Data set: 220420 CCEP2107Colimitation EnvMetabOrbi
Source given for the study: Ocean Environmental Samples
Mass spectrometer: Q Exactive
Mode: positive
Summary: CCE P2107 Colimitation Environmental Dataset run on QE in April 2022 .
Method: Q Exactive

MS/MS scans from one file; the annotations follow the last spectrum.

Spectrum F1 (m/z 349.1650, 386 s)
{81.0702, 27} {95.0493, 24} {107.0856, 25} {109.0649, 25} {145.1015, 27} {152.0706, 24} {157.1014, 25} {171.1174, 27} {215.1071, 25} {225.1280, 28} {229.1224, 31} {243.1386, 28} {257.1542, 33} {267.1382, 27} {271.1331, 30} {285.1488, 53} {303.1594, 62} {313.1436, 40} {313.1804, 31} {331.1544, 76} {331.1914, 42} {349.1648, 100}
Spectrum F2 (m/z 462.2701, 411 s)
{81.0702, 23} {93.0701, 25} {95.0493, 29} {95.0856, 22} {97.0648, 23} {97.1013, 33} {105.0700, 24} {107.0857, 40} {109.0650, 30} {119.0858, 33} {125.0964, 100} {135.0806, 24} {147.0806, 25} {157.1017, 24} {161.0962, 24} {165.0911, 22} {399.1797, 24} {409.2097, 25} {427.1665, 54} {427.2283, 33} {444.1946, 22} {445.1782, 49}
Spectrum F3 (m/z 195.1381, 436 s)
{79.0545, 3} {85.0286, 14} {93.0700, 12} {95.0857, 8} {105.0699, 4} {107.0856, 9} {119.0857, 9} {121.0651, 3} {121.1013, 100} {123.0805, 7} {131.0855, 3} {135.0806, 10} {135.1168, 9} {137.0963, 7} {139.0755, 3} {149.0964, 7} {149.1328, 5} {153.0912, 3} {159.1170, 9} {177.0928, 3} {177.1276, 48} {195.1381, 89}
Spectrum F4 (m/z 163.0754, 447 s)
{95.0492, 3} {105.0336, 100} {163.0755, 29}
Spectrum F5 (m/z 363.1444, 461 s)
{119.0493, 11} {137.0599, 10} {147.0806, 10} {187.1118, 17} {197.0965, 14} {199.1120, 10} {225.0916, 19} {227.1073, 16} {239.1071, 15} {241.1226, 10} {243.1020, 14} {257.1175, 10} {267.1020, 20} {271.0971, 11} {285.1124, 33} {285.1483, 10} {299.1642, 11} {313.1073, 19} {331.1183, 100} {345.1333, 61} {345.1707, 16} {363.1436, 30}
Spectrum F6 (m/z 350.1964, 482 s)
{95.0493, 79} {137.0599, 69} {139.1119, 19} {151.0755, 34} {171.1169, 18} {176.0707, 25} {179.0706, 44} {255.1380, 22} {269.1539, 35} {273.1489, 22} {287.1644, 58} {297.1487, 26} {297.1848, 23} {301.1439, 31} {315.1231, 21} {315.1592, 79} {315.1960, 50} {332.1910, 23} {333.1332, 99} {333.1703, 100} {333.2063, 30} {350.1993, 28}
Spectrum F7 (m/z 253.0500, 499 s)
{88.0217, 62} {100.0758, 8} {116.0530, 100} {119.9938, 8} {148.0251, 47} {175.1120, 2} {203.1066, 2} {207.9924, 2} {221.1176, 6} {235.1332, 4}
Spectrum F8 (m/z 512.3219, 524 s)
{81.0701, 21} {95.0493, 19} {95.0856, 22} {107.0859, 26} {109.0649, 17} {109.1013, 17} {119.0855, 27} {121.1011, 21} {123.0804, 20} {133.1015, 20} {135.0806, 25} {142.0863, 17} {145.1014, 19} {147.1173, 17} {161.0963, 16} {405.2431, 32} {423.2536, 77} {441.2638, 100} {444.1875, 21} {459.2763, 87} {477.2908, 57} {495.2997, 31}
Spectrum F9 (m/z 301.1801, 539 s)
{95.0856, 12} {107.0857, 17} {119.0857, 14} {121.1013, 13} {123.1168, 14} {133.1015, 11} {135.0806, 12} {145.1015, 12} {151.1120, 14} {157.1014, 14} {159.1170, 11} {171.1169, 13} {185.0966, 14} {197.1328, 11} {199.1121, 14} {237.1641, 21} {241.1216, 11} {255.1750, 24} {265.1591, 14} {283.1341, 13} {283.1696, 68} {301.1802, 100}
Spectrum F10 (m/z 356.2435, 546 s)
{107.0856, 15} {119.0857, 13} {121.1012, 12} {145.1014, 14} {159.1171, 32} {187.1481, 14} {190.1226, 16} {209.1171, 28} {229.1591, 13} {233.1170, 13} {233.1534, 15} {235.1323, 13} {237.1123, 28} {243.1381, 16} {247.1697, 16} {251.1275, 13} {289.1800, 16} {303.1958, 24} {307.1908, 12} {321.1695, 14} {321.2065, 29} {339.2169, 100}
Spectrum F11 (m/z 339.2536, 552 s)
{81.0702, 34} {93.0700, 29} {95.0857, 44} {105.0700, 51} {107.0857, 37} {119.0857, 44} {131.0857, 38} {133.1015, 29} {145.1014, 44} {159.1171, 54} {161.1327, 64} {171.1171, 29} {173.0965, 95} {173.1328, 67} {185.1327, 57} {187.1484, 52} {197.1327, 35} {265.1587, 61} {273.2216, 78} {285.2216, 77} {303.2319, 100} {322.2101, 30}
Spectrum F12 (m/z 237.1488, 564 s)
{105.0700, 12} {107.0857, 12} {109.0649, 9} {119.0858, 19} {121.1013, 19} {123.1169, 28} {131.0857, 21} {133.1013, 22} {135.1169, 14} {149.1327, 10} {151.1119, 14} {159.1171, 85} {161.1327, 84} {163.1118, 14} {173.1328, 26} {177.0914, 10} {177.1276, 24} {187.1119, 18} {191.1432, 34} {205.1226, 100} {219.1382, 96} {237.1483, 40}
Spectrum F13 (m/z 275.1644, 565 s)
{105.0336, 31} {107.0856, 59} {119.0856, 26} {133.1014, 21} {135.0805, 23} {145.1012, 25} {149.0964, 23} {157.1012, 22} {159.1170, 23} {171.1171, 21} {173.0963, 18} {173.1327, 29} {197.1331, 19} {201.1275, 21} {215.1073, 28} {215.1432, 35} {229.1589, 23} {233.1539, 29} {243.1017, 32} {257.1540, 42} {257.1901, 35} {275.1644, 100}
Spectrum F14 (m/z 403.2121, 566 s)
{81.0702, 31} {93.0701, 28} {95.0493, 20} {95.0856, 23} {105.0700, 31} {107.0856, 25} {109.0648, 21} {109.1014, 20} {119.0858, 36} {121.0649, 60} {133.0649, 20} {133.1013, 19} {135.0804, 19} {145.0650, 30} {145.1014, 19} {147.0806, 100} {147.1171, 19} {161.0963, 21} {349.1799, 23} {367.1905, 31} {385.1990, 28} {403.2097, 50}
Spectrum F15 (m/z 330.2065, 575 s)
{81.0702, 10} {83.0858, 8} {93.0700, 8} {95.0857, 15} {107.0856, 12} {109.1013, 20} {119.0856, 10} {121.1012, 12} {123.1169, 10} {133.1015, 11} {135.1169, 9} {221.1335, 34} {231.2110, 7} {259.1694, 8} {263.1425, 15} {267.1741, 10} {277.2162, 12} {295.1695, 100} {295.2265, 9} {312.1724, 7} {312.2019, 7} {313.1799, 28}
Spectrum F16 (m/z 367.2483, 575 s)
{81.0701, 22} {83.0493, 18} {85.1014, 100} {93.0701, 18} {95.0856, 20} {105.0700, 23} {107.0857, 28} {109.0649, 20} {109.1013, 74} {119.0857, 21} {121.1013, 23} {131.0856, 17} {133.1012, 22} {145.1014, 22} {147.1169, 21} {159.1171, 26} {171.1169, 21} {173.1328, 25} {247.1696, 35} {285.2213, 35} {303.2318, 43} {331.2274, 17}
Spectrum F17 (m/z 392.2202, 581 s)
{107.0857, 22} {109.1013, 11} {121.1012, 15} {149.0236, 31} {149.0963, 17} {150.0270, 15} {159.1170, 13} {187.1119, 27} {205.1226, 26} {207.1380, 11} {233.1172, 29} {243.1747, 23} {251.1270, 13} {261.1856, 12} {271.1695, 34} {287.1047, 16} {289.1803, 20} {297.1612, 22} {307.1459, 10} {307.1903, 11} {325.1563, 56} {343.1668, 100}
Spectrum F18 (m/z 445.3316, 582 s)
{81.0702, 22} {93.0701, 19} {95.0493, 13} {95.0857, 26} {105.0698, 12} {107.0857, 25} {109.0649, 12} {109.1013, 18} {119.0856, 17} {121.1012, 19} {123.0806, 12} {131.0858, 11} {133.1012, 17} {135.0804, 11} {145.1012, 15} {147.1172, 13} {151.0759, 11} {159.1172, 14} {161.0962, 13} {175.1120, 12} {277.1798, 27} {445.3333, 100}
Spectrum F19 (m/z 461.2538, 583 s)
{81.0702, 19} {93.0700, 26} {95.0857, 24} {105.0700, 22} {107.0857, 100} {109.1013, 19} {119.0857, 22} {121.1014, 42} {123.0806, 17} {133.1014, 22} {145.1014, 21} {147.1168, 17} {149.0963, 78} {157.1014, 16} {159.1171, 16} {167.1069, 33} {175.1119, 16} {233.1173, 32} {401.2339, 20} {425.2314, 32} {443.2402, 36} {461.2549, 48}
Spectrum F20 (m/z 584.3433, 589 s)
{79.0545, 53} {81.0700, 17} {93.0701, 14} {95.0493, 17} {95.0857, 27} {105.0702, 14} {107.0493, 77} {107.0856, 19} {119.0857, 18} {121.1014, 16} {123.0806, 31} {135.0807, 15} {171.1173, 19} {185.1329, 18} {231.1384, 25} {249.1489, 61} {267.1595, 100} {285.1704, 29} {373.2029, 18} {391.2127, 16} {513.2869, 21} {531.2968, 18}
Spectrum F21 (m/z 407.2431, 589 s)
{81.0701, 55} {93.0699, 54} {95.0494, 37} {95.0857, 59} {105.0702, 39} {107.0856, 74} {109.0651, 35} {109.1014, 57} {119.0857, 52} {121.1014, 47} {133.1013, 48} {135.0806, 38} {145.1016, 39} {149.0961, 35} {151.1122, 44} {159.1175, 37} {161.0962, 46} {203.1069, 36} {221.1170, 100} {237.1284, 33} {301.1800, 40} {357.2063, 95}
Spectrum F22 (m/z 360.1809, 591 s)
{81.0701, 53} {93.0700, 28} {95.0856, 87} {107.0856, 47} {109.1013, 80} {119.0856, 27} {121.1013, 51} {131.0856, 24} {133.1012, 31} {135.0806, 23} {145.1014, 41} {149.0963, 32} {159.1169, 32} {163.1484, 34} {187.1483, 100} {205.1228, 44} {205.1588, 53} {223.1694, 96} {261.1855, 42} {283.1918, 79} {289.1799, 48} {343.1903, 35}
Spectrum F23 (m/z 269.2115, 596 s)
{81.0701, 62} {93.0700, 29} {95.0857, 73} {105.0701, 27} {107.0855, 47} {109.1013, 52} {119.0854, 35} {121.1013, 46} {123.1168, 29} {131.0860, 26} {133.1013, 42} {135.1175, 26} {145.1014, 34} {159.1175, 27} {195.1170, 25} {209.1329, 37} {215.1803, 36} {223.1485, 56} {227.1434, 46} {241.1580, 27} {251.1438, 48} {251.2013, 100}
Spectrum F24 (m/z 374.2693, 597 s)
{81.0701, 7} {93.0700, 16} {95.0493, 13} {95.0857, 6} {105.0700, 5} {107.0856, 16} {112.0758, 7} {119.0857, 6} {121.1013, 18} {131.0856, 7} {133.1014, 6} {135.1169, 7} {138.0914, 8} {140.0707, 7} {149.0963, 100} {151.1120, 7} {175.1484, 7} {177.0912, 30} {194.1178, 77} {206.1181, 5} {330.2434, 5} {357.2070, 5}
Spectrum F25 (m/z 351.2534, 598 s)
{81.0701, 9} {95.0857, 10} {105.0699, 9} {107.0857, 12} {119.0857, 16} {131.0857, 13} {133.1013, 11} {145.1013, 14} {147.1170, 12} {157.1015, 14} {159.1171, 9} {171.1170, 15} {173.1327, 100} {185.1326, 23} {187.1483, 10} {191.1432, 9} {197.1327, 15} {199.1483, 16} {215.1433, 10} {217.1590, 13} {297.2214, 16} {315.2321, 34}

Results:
F1 (349.1650): The ion is C19H25O6+.
Peak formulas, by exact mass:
81.0702 C6H9+
95.0493 C6H7O+
107.0856 C8H11+
109.0649 C7H9O+
157.1014 C12H13+
171.1174 C13H15+
215.1071 C14H15O2+
225.1280 C16H17O+
229.1224 C15H17O2+
243.1386 C16H19O2+
257.1542 C17H21O2+ (C2H4O4 lost)
267.1382 C18H19O2+ (CH6O4 lost)
271.1331 C17H19O3+ (C2H6O3 lost)
285.1488 C18H21O3+ (CH2O2 + H2O lost)
303.1594 C18H23O4+ (CH2O2 lost)
313.1436 C19H21O4+ (2 H2O lost)
331.1544 C19H23O5+ (H2O lost)
349.1648 precursor
F2 (462.2701): C22H40NO9+; most likely C22H36O9 as [M+NH4]+. No structure assigned.
Peak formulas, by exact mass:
81.0702 C6H9+
93.0701 C7H9+
95.0493 C6H7O+
95.0856 C7H11+
97.0648 C6H9O+
97.1013 C7H13+
105.0700 C8H9+
107.0857 C8H11+
109.0650 C7H9O+
119.0858 C9H11+
125.0964 C8H13O+
147.0806 C10H11O+
157.1017 C12H13+
161.0962 C11H13O+
165.0911 C10H13O2+
F3 (195.1381): The ion is C12H19O2+.
Peak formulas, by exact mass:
85.0286 C4H5O2+
93.0700 C7H9+
95.0857 C7H11+
105.0699 C8H9+ (C4H10O2 lost)
107.0856 C8H11+ (C4H8O2 lost)
119.0857 C9H11+ (C3H8O2 lost)
123.0805 C8H11O+ (C4H8O lost)
135.1168 C10H15+ (C2H4O2 lost)
137.0963 C9H13O+ (C3H6O lost)
149.0964 C10H13O+ (C2H6O lost)
149.1328 C11H17+ (CH2O2 lost)
159.1170 C12H15+ (2 H2O lost)
177.1276 C12H17O+ (H2O lost)
195.1381 precursor
F4 (163.0754): The ion is C10H11O2+.
Peak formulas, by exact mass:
105.0336 C7H5O+ (C3H6O lost)
163.0755 precursor
F5 (363.1444): The ion is C19H23O7+.
Peak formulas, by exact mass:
119.0493 C8H7O+
137.0599 C8H9O2+
147.0806 C10H11O+
187.1118 C13H15O+
197.0965 C14H13O+
199.1120 C14H15O+
225.0916 C15H13O2+
227.1073 C15H15O2+
239.1071 C16H15O2+
241.1226 C16H17O2+
243.1020 C15H15O3+
257.1175 C16H17O3+
267.1020 C17H15O3+ (C2H8O4 lost)
271.0971 C16H15O4+ (C3H8O3 lost)
285.1124 C17H17O4+ (C2H6O3 lost)
285.1483 C18H21O3+ (CH2O4 lost)
313.1073 C18H17O5+ (CH6O2 lost)
331.1183 C18H19O6+ (CH4O lost)
345.1333 C19H21O6+ (H2O lost)
363.1436 precursor
F6 (350.1964): The ion is C19H28NO5+.
Peak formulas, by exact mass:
95.0493 C6H7O+
137.0599 C8H9O2+
139.1119 C9H15O+
151.0755 C9H11O2+
171.1169 C13H15+
176.0707 C10H10NO2+
179.0706 C10H11O3+
255.1380 C17H19O2+ (C2H9NO3 lost)
269.1539 C18H21O2+ (CH7NO3 lost)
273.1489 C17H21O3+ (C2H7NO2 lost)
287.1644 C18H23O3+ (CH5NO2 lost)
297.1487 C19H21O3+ (2 H2O + NH3 lost)
301.1439 C18H21O4+ (CH7NO lost)
315.1592 C19H23O4+ (H2O + NH3 lost)
333.1703 C19H25O5+ (NH3 lost)
350.1993 precursor
F7 (253.0500): C8H17N2OS3+; most likely C8H16N2OS3 as [M+H]+. No structure assigned.
Ranked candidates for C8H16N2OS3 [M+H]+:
7% CCN(CC)C(=S)SSC(=O)N(C)C (in silico)
6% CCN(CC)C(=O)SSC(=S)N(C)C (in silico)
87% none of these
Peak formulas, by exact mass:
88.0217 C3H6NS+
100.0758 C5H10NO+
116.0530 C5H10NS+
119.9938 C3H6NS2+
148.0251 C5H10NS2+
F8 (512.3219): C27H46NO8+; most likely C27H42O8 as [M+NH4]+. No structure assigned.
Peak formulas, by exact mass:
81.0701 C6H9+
95.0493 C6H7O+
95.0856 C7H11+
107.0859 C8H11+
109.0649 C7H9O+
109.1013 C8H13+
119.0855 C9H11+
123.0804 C8H11O+
147.1173 C11H15+
161.0963 C11H13O+
423.2536 C27H35O4+ (H11NO4 lost)
441.2638 C27H37O5+ (H9NO3 lost)
459.2763 C27H39O6+ (2 H2O + NH3 lost)
F9 (301.1801): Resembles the [M+H]+ spectrum of 3,8,12,16-tetramethyl-7,18-dioxatricyclo[13.3.0.06,8]octadeca-2,11,15-trien-17-one (CC1=CCCC2(C)OC2CCC(C)=CC2OC(=O)C(C)=C2CC1, m/z 317.2111); the precursor differs by -CH4. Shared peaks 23, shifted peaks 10. Formula C19H24O3, [M+H]+. The link is tentative.
Peak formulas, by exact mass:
95.0856 C7H11+
107.0857 C8H11+
119.0857 C9H11+
151.1120 C10H15O+
157.1014 C12H13+
159.1170 C12H15+
171.1169 C13H15+
185.0966 C13H13O+
197.1328 C15H17+
237.1641 C18H21+ (CH2O2 + H2O lost)
255.1750 C18H23O+ (CH2O2 lost)
265.1591 C19H21O+ (2 H2O lost)
283.1696 C19H23O2+ (H2O lost)
301.1802 precursor
F10 (356.2435): C19H34NO5+; most likely C19H30O5 as [M+NH4]+. No structure assigned.
Peak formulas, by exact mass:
107.0856 C8H11+
119.0857 C9H11+
159.1171 C12H15+
187.1481 C14H19+
190.1226 C12H16NO+
209.1171 C12H17O3+
229.1591 C16H21O+
243.1381 C16H19O2+
247.1697 C16H23O2+
289.1800 C18H25O3+ (CH9NO2 lost)
303.1958 C19H27O3+ (2 H2O + NH3 lost)
307.1908 C18H27O4+ (CH7NO lost)
321.2065 C19H29O4+ (H2O + NH3 lost)
339.2169 C19H31O5+ (NH3 lost)
F11 (339.2536): The ion is C20H35O4+.
Peak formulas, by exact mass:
81.0702 C6H9+
93.0700 C7H9+
95.0857 C7H11+
105.0700 C8H9+
107.0857 C8H11+
119.0857 C9H11+
131.0857 C10H11+
159.1171 C12H15+
161.1327 C12H17+
171.1171 C13H15+
173.0965 C12H13O+
173.1328 C13H17+
185.1327 C14H17+
273.2216 C19H29O+ (CH6O3 lost)
285.2216 C20H29O+ (3 H2O lost)
303.2319 C20H31O2+ (2 H2O lost)
F12 (237.1488): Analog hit: Walleminone | C=C1CC(O)C(O)C(C)C(=O)CC2C1CC2(C)C | [M+H-H2O]+ | delta +1.9793 | +O -CH2. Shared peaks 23, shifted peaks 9. Ion formula C14H21O3+. The scaffold is a hypothesis.
Peak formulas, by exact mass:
105.0700 C8H9+
107.0857 C8H11+
109.0649 C7H9O+
119.0858 C9H11+
123.1169 C9H15+
131.0857 C10H11+
135.1169 C10H15+
159.1171 C12H15+ (C2H6O3 lost)
161.1327 C12H17+ (C2H4O3 lost)
163.1118 C11H15O+ (C3H6O2 lost)
173.1328 C13H17+ (CH2O2 + H2O lost)
177.0914 C11H13O2+ (C3H8O lost)
177.1276 C12H17O+ (C2H4O2 lost)
191.1432 C13H19O+ (CH2O2 lost)
219.1382 C14H19O2+ (H2O lost)
237.1483 precursor
F13 (275.1644): The ion is C17H23O3+.
Peak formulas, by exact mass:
105.0336 C7H5O+
107.0856 C8H11+
119.0856 C9H11+
149.0964 C10H13O+
157.1012 C12H13+
159.1170 C12H15+
171.1171 C13H15+
173.0963 C12H13O+
173.1327 C13H17+
197.1331 C15H17+ (C2H6O3 lost)
201.1275 C14H17O+ (C3H6O2 lost)
215.1073 C14H15O2+ (C3H8O lost)
215.1432 C15H19O+ (C2H4O2 lost)
229.1589 C16H21O+ (CH2O2 lost)
233.1539 C15H21O2+ (C2H2O lost)
257.1540 C17H21O2+ (H2O lost)
275.1644 precursor
F14 (403.2121): C23H31O6+; most likely C23H30O6 as [M+H]+. No structure assigned.
Peak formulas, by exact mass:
81.0702 C6H9+
93.0701 C7H9+
95.0493 C6H7O+
95.0856 C7H11+
105.0700 C8H9+
107.0856 C8H11+
109.0648 C7H9O+
109.1014 C8H13+
119.0858 C9H11+
121.0649 C8H9O+
133.0649 C9H9O+
145.0650 C10H9O+
147.0806 C10H11O+
147.1171 C11H15+
161.0963 C11H13O+
349.1799 C23H25O3+ (3 H2O lost)
367.1905 C23H27O4+ (2 H2O lost)
403.2097 precursor
F15 (330.2065): The ion is C20H28NO3+.
Peak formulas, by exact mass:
81.0702 C6H9+
83.0858 C6H11+
93.0700 C7H9+
95.0857 C7H11+
107.0856 C8H11+
109.1013 C8H13+
119.0856 C9H11+
123.1169 C9H15+
135.1169 C10H15+
221.1335 C17H17+
231.2110 C17H27+ (C3HNO3 lost)
259.1694 C17H23O2+ (C3H5NO lost)
263.1425 C19H19O+ (CH9NO2 lost)
267.1741 C19H23O+ (CH5NO2 lost)
295.1695 C20H23O2+ (H2O + NH3 lost)
313.1799 C20H25O3+ (NH3 lost)
F16 (367.2483): C21H35O5+; most likely C21H34O5 as [M+H]+. No structure assigned.
Peak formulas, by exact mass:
81.0701 C6H9+
83.0493 C5H7O+
85.1014 C6H13+
93.0701 C7H9+
95.0856 C7H11+
105.0700 C8H9+
107.0857 C8H11+
109.0649 C7H9O+
109.1013 C8H13+
119.0857 C9H11+
131.0856 C10H11+
147.1169 C11H15+
159.1171 C12H15+
171.1169 C13H15+
173.1328 C13H17+
247.1696 C16H23O2+
285.2213 C20H29O+ (CH6O4 lost)
303.2318 C20H31O2+ (CH2O2 + H2O lost)
331.2274 C21H31O3+ (2 H2O lost)
F17 (392.2202): The ion is C19H35ClNO5+.
Peak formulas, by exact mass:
107.0857 C8H11+
109.1013 C8H13+
149.0236 C8H5O3+
149.0963 C10H13O+
159.1170 C12H15+
187.1119 C13H15O+
205.1226 C13H17O2+
207.1380 C13H19O2+
243.1747 C17H23O+
261.1856 C17H25O2+
297.1612 C17H26ClO2+ (C2H9NO3 lost)
307.1459 C18H24ClO2+ (CH11NO3 lost)
325.1563 C18H26ClO3+ (CH9NO2 lost)
343.1668 C18H28ClO4+ (CH7NO lost)
F18 (445.3316): The ion is C28H45O4+.
Peak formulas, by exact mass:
81.0702 C6H9+
93.0701 C7H9+
95.0493 C6H7O+
95.0857 C7H11+
105.0698 C8H9+
107.0857 C8H11+
109.0649 C7H9O+
109.1013 C8H13+
119.0856 C9H11+
123.0806 C8H11O+
131.0858 C10H11+
147.1172 C11H15+
151.0759 C9H11O2+
159.1172 C12H15+
161.0962 C11H13O+
175.1120 C12H15O+
277.1798 C17H25O3+
445.3333 precursor
F19 (461.2538): The ion is C26H37O7+.
Peak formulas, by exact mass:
81.0702 C6H9+
93.0700 C7H9+
95.0857 C7H11+
105.0700 C8H9+
107.0857 C8H11+
109.1013 C8H13+
119.0857 C9H11+
123.0806 C8H11O+
147.1168 C11H15+
149.0963 C10H13O+
157.1014 C12H13+
159.1171 C12H15+
167.1069 C10H15O2+
175.1119 C12H15O+
233.1173 C14H17O3+
401.2339 C24H33O5+ (C2H4O2 lost)
425.2314 C26H33O5+ (2 H2O lost)
461.2549 precursor
F20 (584.3433): C30H50NO10+; most likely C30H46O10 as [M+NH4]+. No structure assigned.
Peak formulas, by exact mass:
79.0545 C6H7+
81.0700 C6H9+
93.0701 C7H9+
95.0493 C6H7O+
95.0857 C7H11+
105.0702 C8H9+
107.0493 C7H7O+
107.0856 C8H11+
119.0857 C9H11+
123.0806 C8H11O+
171.1173 C13H15+
185.1329 C14H17+
231.1384 C15H19O2+
249.1489 C15H21O3+
267.1595 C15H23O4+
285.1704 C15H25O5+
391.2127 C22H31O6+
513.2869 C30H41O7+ (H9NO3 lost)
531.2968 C30H43O8+ (2 H2O + NH3 lost)
F21 (407.2431): C23H35O6+; most likely C23H34O6 as [M+H]+. No structure assigned.
Peak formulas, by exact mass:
81.0701 C6H9+
93.0699 C7H9+
95.0494 C6H7O+
95.0857 C7H11+
105.0702 C8H9+
107.0856 C8H11+
109.0651 C7H9O+
109.1014 C8H13+
119.0857 C9H11+
149.0961 C10H13O+
151.1122 C10H15O+
159.1175 C12H15+
161.0962 C11H13O+
203.1069 C13H15O2+
221.1170 C13H17O3+
301.1800 C19H25O3+
357.2063 C22H29O4+ (CH6O2 lost)
F22 (360.1809): The ion is C20H26NO5+.
Peak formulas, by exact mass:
81.0701 C6H9+
93.0700 C7H9+
95.0856 C7H11+
107.0856 C8H11+
109.1013 C8H13+
119.0856 C9H11+
131.0856 C10H11+
149.0963 C10H13O+
159.1169 C12H15+
163.1484 C12H19+
187.1483 C14H19+
205.1228 C13H17O2+
205.1588 C14H21O+
223.1694 C14H23O2+
261.1855 C17H25O2+ (C3HNO3 lost)
289.1799 C18H25O3+ (C2HNO2 lost)
F23 (269.2115): The ion is C16H29O3+.
Peak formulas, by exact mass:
81.0701 C6H9+
93.0700 C7H9+
95.0857 C7H11+
105.0701 C8H9+
107.0855 C8H11+
109.1013 C8H13+
119.0854 C9H11+
123.1168 C9H15+
131.0860 C10H11+
135.1175 C10H15+
215.1803 C16H23+ (3 H2O lost)
251.2013 C16H27O2+ (H2O lost)
F24 (374.2693): The ion is C23H36NO3+.
Peak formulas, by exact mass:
81.0701 C6H9+
93.0700 C7H9+
95.0493 C6H7O+
95.0857 C7H11+
105.0700 C8H9+
107.0856 C8H11+
112.0758 C6H10NO+
119.0857 C9H11+
131.0856 C10H11+
135.1169 C10H15+
138.0914 C8H12NO+
140.0707 C7H10NO2+
149.0963 C10H13O+
151.1120 C10H15O+
175.1484 C13H19+
177.0912 C11H13O2+
194.1178 C11H16NO2+
206.1181 C12H16NO2+
330.2434 C21H32NO2+ (C2H4O lost)
F25 (351.2534): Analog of Prostaglandin A1 (CCCCCC(O)C=CC1C=CC(=O)C1CCCCCCC(=O)O); mass difference +14.0157, +CH2. 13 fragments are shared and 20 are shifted. That gives C21H34O4 ([M+H]+). The formula is firmer than the structure.
Peak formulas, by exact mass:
81.0701 C6H9+
95.0857 C7H11+
105.0699 C8H9+
107.0857 C8H11+
119.0857 C9H11+
131.0857 C10H11+
157.1015 C12H13+
159.1171 C12H15+
171.1170 C13H15+
173.1327 C13H17+
185.1326 C14H17+
187.1483 C14H19+
191.1432 C13H19O+
217.1590 C15H21O+
297.2214 C21H29O+ (3 H2O lost)
315.2321 C21H31O2+ (2 H2O lost)
